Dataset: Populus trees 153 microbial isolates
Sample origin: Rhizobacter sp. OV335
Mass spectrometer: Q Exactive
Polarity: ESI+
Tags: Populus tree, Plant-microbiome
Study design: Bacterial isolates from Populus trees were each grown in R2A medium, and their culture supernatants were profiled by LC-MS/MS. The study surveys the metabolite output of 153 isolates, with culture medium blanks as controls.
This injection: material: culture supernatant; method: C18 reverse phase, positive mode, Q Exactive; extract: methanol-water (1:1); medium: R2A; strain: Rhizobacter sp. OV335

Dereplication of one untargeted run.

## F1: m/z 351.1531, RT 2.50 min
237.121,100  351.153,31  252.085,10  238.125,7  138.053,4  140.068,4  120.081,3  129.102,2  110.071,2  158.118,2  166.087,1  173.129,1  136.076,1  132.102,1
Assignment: Likely formula C15H24N2O6 ([M+Na]+, ion C15H24N2NaO6+). Estimated probability 0.99.
Fragment ions: m/z 351.153 C15H24N2NaO6+ precursor | m/z 252.085 C10H15NNaO5+ loss of C5H9NO | m/z 237.121 C10H18N2NaO3+ | m/z 138.053 C5H9NNaO2+

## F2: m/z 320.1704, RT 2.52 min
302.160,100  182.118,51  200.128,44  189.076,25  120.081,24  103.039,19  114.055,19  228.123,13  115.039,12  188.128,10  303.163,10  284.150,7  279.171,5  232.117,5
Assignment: Likely formula C14H25NO7 ([M+H]+, ion C14H26NO7+). Estimated probability 0.98.
Fragment ions: m/z 302.160 C14H24NO6+ loss of H2O | m/z 284.150 C14H22NO5+ loss of 2 H2O | m/z 228.123 C11H18NO4+ loss of C3H8O3 | m/z 200.128 C10H18NO3+ | m/z 189.076 C8H13O5+ | m/z 188.128 C9H18NO3+ | m/z 182.118 C10H16NO2+ | m/z 115.039 C5H7O3+ | m/z 114.055 C5H8NO2+ | m/z 103.039 C4H7O3+

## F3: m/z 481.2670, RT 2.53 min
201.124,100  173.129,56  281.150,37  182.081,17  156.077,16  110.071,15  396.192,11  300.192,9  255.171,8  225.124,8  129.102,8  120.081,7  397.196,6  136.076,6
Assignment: Likely formula C23H36N4O7 ([M+H]+, ion C23H37N4O7+). Class: Polypeptides. Estimated probability 0.96.
Fragment ions: m/z 397.196 C19H29N2O7+ loss of C4H8N2 | m/z 396.192 C22H26N3O4+ loss of CH11NO3 | m/z 300.192 C14H26N3O4+ | m/z 281.150 C14H21N2O4+ | m/z 255.171 C13H23N2O3+ | m/z 225.124 C11H17N2O3+ | m/z 201.124 C9H17N2O3+ | m/z 182.081 C9H12NO3+ | m/z 173.129 C8H17N2O2+ | m/z 156.077 C6H10N3O2+ | m/z 136.076 C8H10NO+ | m/z 110.071 C5H8N3+
Ranked candidates for C23H36N4O7 [M+H]+: CCC(C)C(NC(=O)C(N)CO)C(=O)NC(C(=O)NC(Cc1ccc(O)cc1)C(=O)O)C(C)C (in silico) 0.06 | CC(C)CC(NC(=O)C(N)CO)C(=O)NC(C(=O)NC(Cc1ccc(O)cc1)C(=O)O)C(C)C (in silico) 0.04 | none of these 0.90

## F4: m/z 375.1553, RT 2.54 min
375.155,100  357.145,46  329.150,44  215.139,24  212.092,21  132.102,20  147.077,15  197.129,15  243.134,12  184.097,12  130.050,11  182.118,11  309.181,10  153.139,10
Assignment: Likely formula C19H22N2O6 ([M+H]+, ion C19H23N2O6+). Estimated probability 0.84.
Fragment ions: m/z 375.155 C19H23N2O6+ precursor | m/z 357.145 C19H21N2O5+ loss of H2O | m/z 329.150 C18H21N2O4+ loss of CH2O2 | m/z 243.134 C11H19N2O4+ | m/z 212.092 C10H14NO4+ | m/z 197.129 C10H17N2O2+ | m/z 184.097 C9H14NO3+ | m/z 182.118 C10H16NO2+ | m/z 153.139 C9H17N2+ | m/z 147.077 C5H11N2O3+ | m/z 132.102 C6H14NO2+ | m/z 130.050 C5H8NO3+

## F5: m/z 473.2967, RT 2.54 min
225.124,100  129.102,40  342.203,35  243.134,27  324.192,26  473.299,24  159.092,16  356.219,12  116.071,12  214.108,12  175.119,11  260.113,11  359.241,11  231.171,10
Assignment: Likely formula C22H40N4O7 ([M+H]+, ion C22H41N4O7+). Estimated probability 0.92.
Fragment ions: m/z 473.299 C22H41N4O7+ precursor | m/z 356.219 C17H30N3O5+ | m/z 342.203 C16H28N3O5+ | m/z 324.192 C16H26N3O4+ | m/z 260.113 C11H18NO6+ | m/z 243.134 C11H19N2O4+ | m/z 231.171 C11H23N2O3+ | m/z 225.124 C11H17N2O3+ | m/z 214.108 C10H16NO4+ | m/z 175.119 C6H15N4O2+ | m/z 159.092 C10H11N2+ | m/z 116.071 C5H10NO2+
